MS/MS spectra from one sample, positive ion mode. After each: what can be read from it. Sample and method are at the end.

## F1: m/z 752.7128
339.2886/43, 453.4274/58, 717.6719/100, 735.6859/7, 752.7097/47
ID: [M+NH4]+ of DG 18:1_26:0, C47H90O5 (rule-based lipid annotation). Elutes at 10.0 min.
Peaks:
752.7097 C47H94NO5+ precursor
735.6859 C47H91O5+ (NH3 lost)
339.2886 C21H39O3+

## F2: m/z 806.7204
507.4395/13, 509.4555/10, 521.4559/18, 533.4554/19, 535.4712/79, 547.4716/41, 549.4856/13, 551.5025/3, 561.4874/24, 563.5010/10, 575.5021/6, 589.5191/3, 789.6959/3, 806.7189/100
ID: [M+NH4]+ of TG 47:2, C50H92O6 (rule-based lipid annotation). Only the total of carbons and double bonds is known. Elutes at 10.0 min.
Peaks:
806.7189 C50H96NO6+ precursor
789.6959 C50H93O6+ (NH3 lost)
575.5021 C37H67O4+
563.5010 C36H67O4+
561.4874 C36H65O4+
549.4856 C35H65O4+
547.4716 C35H63O4+
535.4712 C34H63O4+
533.4554 C34H61O4+
521.4559 C33H61O4+
509.4555 C32H61O4+
507.4395 C32H59O4+

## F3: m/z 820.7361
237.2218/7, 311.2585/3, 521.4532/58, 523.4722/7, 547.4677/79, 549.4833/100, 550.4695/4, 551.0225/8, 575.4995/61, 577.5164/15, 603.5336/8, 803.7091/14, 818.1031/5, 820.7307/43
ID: triacylglycerol; TG 48:2; C51H94O6; [M+NH4]+. Elutes at 10.1 min.
Peaks:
803.7091 C51H95O6+ (NH3 lost)
603.5336 C39H71O4+
577.5164 C37H69O4+
523.4722 C33H63O4+
237.2218 C16H29O+

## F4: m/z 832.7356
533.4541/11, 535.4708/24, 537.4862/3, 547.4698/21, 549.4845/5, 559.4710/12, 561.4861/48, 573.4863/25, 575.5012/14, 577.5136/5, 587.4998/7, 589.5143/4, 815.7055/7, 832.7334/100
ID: Level 3: TG 49:3 | C52H94O6 | [M+NH4]+. Elutes at 10.1 min.
Peaks:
832.7334 C52H98NO6+ precursor
575.5012 C37H67O4+
573.4863 C37H65O4+
561.4861 C36H65O4+
559.4710 C36H63O4+
547.4698 C35H63O4+
537.4862 C34H65O4+
535.4708 C34H63O4+
533.4541 C34H61O4+

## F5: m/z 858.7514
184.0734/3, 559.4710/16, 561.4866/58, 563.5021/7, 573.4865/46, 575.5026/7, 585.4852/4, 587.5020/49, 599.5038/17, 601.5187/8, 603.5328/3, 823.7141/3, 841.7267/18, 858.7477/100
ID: triacylglycerol; TG 51:4; C54H96O6; [M+NH4]+. Elutes at 10.1 min.
Peaks:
858.7477 C54H100NO6+ precursor
841.7267 C54H97O6+ (NH3 lost)
823.7141 C54H95O5+ (H2O + NH3 lost)
603.5328 C39H71O4+
601.5187 C39H69O4+
599.5038 C39H67O4+
587.5020 C38H67O4+
585.4852 C38H65O4+
575.5026 C37H67O4+
573.4865 C37H65O4+
563.5021 C36H67O4+
561.4866 C36H65O4+
559.4710 C36H63O4+

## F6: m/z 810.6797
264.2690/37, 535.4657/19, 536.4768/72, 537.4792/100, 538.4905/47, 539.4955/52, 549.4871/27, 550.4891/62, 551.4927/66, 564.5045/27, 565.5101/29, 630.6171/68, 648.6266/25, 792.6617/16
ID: [M+H]+ of HexCer 18:1;O2/24:1, C48H91NO8 (rule-based lipid annotation). Elutes at 10.3 min.
Peaks:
648.6266 C42H82NO3+
630.6171 C42H80NO2+
549.4871 C35H65O4+
264.2690 C18H34N+

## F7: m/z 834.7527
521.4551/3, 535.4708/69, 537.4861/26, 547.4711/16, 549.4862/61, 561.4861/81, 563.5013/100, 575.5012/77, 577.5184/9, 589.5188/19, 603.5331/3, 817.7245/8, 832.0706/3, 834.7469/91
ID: triacylglycerol; TG 49:2; C52H96O6; [M+NH4]+. Elutes at 10.3 min.
Peaks:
834.7469 C52H100NO6+ precursor
817.7245 C52H97O6+ (NH3 lost)
589.5188 C38H69O4+
577.5184 C37H69O4+
575.5012 C37H67O4+
563.5013 C36H67O4+
561.4861 C36H65O4+
549.4862 C35H65O4+
547.4711 C35H63O4+
537.4861 C34H65O4+
535.4708 C34H63O4+

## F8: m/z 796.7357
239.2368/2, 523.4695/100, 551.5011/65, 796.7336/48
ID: Lipid: TG 46:0 (C49H94O6, [M+NH4]+). Elutes at 10.3 min.
Peaks:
796.7336 C49H98NO6+ precursor
551.5011 C35H67O4+

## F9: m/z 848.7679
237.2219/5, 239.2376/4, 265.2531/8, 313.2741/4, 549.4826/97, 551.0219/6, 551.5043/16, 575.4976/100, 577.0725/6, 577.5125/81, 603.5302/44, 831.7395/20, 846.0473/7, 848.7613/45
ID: Level 3: TG 50:2 | C53H98O6 | [M+NH4]+. Elutes at 10.4 min.
Peaks:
551.5043 C35H67O4+
313.2741 C19H37O3+
265.2531 C18H33O+
239.2376 C16H31O+
237.2219 C16H29O+

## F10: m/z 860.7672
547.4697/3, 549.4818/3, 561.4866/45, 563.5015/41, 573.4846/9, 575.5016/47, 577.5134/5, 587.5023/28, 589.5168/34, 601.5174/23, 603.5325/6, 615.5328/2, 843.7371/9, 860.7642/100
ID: Level 3: TG 51:3 | C54H98O6 | [M+NH4]+. Elutes at 10.4 min.
Peaks:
860.7642 C54H102NO6+ precursor
603.5325 C39H71O4+
601.5174 C39H69O4+
589.5168 C38H69O4+
587.5023 C38H67O4+
575.5016 C37H67O4+
563.5015 C36H67O4+
561.4866 C36H65O4+
547.4697 C35H63O4+

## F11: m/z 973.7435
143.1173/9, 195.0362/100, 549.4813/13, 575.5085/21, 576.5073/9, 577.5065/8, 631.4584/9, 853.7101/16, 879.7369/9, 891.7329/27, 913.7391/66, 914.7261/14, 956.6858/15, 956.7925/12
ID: Unassigned. Elutes at 10.4 min.

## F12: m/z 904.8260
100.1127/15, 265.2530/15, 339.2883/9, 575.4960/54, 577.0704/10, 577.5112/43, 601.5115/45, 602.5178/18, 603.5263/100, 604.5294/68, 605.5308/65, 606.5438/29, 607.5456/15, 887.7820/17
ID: Ion formula C57H110NO6+; adduct and structure open. (p = 0.91). Elutes at 10.4 min.
Peaks:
606.5438 C38H72NO4+
604.5294 C38H70NO4+
603.5263 C38H69NO4+•
577.5112 C36H67NO4+•
575.4960 C36H65NO4+•
339.2883 C21H39O3+
265.2530 C18H33O+

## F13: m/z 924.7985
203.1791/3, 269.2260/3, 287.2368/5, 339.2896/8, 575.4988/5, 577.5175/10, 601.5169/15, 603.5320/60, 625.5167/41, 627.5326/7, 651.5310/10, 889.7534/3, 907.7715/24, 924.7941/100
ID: triacylglycerol; TG 56:6; C59H102O6; [M+NH4]+. Elutes at 10.4 min.
Peaks:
924.7941 C59H106NO6+ precursor
907.7715 C59H103O6+ (NH3 lost)
627.5326 C41H71O4+
625.5167 C41H69O4+
603.5320 C39H71O4+
601.5169 C39H69O4+
577.5175 C37H69O4+
339.2896 C21H39O3+
287.2368 C20H31O+
269.2260 C20H29+
203.1791 C15H23+

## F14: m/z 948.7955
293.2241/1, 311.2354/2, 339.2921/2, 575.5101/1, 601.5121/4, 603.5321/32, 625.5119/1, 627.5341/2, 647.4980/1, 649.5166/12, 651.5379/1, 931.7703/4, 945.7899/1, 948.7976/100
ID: Lipid: TG 58:8 (C61H102O6, [M+NH4]+). Elutes at 10.4 min.
Peaks:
948.7976 C61H106NO6+ precursor
651.5379 C43H71O4+
649.5166 C43H69O4+
627.5341 C41H71O4+
603.5321 C39H71O4+
601.5121 C38H67NO4+•
339.2921 C21H39O3+

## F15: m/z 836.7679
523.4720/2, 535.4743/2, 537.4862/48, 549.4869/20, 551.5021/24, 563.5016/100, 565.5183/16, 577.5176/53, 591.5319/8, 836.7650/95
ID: Lipid: TG 49:1 (C52H98O6, [M+NH4]+). Only the total of carbons and double bonds is known. Elutes at 10.5 min.
Peaks:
836.7650 C52H102NO6+ precursor
577.5176 C37H69O4+
565.5183 C36H69O4+
563.5016 C36H67O4+
551.5021 C35H67O4+
549.4869 C35H65O4+
537.4862 C34H65O4+

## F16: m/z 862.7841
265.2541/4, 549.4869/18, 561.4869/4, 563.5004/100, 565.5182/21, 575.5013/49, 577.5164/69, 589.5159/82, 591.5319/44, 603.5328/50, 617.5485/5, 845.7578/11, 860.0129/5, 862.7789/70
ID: Level 3: TG 51:2 | C54H100O6 | [M+NH4]+. Elutes at 10.5 min.
Peaks:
862.7789 C54H104NO6+ precursor
845.7578 C54H101O6+ (NH3 lost)
617.5485 C40H73O4+
603.5328 C39H71O4+
577.5164 C37H69O4+
575.5013 C37H67O4+
565.5182 C36H69O4+
561.4869 C36H65O4+
549.4869 C35H65O4+

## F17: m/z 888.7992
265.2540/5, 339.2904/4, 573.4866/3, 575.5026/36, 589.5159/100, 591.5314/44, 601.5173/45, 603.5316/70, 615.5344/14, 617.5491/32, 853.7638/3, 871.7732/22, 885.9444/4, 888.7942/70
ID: Lipid: TG 53:3 (C56H102O6, [M+NH4]+). Elutes at 10.5 min.
Peaks:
888.7942 C56H106NO6+ precursor
871.7732 C56H103O6+ (NH3 lost)
617.5491 C40H73O4+
615.5344 C40H71O4+
601.5173 C39H69O4+
575.5026 C37H67O4+
265.2540 C18H33O+

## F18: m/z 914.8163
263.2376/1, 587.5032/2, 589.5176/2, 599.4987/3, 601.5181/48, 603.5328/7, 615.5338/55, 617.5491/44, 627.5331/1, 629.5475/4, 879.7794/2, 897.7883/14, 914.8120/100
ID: triacylglycerol; TG 55:4; C58H104O6; [M+NH4]+. Elutes at 10.6 min.
Peaks:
914.8120 C58H108NO6+ precursor
897.7883 C58H105O6+ (NH3 lost)
629.5475 C41H73O4+
617.5491 C40H73O4+
615.5338 C40H71O4+
603.5328 C39H71O4+
601.5181 C39H69O4+
589.5176 C38H69O4+
587.5032 C38H67O4+

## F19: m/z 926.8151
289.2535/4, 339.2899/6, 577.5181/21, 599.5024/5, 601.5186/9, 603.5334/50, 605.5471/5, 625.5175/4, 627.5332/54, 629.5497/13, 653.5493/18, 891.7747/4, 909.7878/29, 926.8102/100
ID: [M+NH4]+ of TG 56:5, C59H104O6 (rule-based lipid annotation). Elutes at 10.6 min.
Peaks:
926.8102 C59H108NO6+ precursor
909.7878 C59H105O6+ (NH3 lost)
653.5493 C43H73O4+
629.5497 C41H73O4+
627.5332 C41H71O4+
625.5175 C41H69O4+
603.5334 C39H71O4+
601.5186 C39H69O4+
599.5024 C39H67O4+
577.5181 C37H69O4+
339.2899 C21H39O3+
289.2535 C20H33O+

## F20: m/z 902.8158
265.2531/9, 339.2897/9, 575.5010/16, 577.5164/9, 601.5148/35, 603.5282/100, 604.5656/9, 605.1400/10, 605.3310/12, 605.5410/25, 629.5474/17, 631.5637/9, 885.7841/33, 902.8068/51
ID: Formula only (level 4): ion C57H108NO6+; adduct uncertain. Elutes at 10.7 min.
Peaks:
631.5637 C41H75O4+
629.5474 C41H73O4+
605.5410 C38H71NO4+•
604.5656 C39H74NO3+
577.5164 C37H69O4+
575.5010 C37H67O4+
339.2897 C21H39O3+
265.2531 C18H33O+

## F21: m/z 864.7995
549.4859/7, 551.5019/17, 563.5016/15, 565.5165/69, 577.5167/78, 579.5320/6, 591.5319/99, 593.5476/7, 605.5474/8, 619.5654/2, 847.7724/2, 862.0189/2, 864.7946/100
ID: triacylglycerol; TG 51:1; C54H102O6; [M+NH4]+. Elutes at 10.7 min.
Peaks:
864.7946 C54H106NO6+ precursor
593.5476 C38H73O4+
579.5320 C37H71O4+
577.5167 C37H69O4+
565.5165 C36H69O4+
563.5016 C36H67O4+
551.5019 C35H67O4+
549.4859 C35H65O4+

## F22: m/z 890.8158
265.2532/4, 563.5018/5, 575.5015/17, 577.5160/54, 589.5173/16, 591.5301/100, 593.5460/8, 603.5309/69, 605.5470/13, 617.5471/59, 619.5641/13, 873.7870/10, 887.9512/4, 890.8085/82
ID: triacylglycerol; TG 53:2; C56H104O6; [M+NH4]+. Elutes at 10.8 min.
Peaks:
873.7870 C56H105O6+ (NH3 lost)
619.5641 C40H75O4+
589.5173 C38H69O4+
575.5015 C37H67O4+
563.5018 C36H67O4+

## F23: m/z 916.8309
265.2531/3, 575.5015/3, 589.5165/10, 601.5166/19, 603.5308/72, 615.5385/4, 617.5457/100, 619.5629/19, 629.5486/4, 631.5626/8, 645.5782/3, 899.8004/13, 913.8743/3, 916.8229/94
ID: Level 3: TG 55:3 | C58H106O6 | [M+NH4]+. Elutes at 10.8 min.
Peaks:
601.5166 C39H69O4+
589.5165 C38H69O4+

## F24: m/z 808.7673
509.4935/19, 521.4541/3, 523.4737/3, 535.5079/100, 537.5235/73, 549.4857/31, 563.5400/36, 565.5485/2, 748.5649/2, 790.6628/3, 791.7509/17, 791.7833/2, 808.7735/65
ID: Ion C51H102NO5+, likely [M+NH4]+ of C51H98O5; structure open. Class: Glycerolipids. (p = 1.00). Elutes at 10.8 min.
Peaks:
808.7735 C51H102NO5+ precursor
791.7509 C51H99O5+ (NH3 lost)
563.5400 C37H71O3+
537.5235 C35H69O3+
535.5079 C35H67O3+
509.4935 C33H65O3+

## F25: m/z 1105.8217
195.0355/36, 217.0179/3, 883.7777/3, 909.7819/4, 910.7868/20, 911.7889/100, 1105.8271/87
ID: Unknown. Elutes at 10.8 min.

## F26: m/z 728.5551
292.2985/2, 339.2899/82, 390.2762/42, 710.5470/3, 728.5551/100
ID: Ion C41H79NO7P+, likely [M+H]+ of C41H78NO7P; structure open. Class: Glycerophospholipids. (p = 1.00). Elutes at 10.8 min.
Peaks:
728.5551 C41H79NO7P+ precursor
390.2762 C20H41NO4P+
339.2899 C21H39O3+

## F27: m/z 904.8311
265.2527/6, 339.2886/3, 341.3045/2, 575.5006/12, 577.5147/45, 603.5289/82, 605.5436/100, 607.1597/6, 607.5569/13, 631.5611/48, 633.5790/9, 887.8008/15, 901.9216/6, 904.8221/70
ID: Precursor ion composition C57H110NO6+; no structure assigned. Elutes at 10.9 min.
Peaks:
633.5790 C41H77O4+
605.5436 C38H71NO4+•
265.2527 C18H33O+

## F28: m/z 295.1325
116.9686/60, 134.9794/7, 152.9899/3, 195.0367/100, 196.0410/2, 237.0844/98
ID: No annotation. Elutes at 10.9 min.

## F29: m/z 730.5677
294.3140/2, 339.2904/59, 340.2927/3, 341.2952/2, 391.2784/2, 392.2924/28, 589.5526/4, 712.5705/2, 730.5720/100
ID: Ion C41H81NO7P+, likely [M+H]+ of C41H80NO7P; structure open. Class: Glycerophospholipids. (p = 0.99). Elutes at 11.0 min.
Peaks:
730.5720 C41H81NO7P+ precursor
712.5705 C41H79NO6P+ (H2O lost)
392.2924 C20H43NO4P+
339.2904 C21H39O3+

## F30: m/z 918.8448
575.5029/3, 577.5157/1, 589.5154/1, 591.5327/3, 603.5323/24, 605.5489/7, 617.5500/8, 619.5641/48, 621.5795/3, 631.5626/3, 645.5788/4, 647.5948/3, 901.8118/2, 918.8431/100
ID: [M+NH4]+ of TG 55:2, C58H108O6 (rule-based lipid annotation). Elutes at 11.0 min.
Peaks:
918.8431 C58H112NO6+ precursor
647.5948 C42H79O4+
645.5788 C42H77O4+
621.5795 C40H77O4+
619.5641 C40H75O4+
617.5500 C40H73O4+
605.5489 C39H73O4+
603.5323 C39H71O4+
591.5327 C38H71O4+
575.5029 C37H67O4+

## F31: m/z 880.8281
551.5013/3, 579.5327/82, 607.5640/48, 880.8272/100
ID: triacylglycerol; TG 52:0; C55H106O6; [M+NH4]+. Elutes at 11.1 min.
Peaks:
880.8272 C55H110NO6+ precursor
607.5640 C39H75O4+
579.5327 C37H71O4+
551.5013 C35H67O4+

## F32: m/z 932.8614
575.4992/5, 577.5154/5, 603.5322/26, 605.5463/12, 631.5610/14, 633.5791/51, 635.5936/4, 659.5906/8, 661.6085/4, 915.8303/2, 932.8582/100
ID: [M+NH4]+ of TG 56:2, C59H110O6 (rule-based lipid annotation). Elutes at 11.1 min.
Peaks:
932.8582 C59H114NO6+ precursor
659.5906 C42H77NO4+•
633.5791 C41H77O4+
603.5322 C39H71O4+

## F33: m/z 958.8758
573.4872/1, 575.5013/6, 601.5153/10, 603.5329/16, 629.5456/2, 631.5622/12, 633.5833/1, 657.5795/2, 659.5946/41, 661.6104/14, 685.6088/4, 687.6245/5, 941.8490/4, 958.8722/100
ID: [M+NH4]+ of TG 58:3, C61H112O6 (rule-based lipid annotation). Elutes at 11.1 min.
Peaks:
958.8722 C61H116NO6+ precursor
941.8490 C61H113O6+ (NH3 lost)
661.6104 C43H81O4+
659.5946 C43H79O4+
603.5329 C39H71O4+
575.5013 C37H67O4+

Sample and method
Source: Mus musculus
Study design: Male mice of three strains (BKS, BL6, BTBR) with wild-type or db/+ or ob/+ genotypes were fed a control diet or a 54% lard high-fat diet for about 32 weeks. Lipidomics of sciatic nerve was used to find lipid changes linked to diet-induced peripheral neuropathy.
Treatment: control diet
Genotype: wild type
Material: sciatic nerve
Time: 36 weeks of age
Strain: BL6 (C57BL/6J)
Method: QTOF positive mode
Data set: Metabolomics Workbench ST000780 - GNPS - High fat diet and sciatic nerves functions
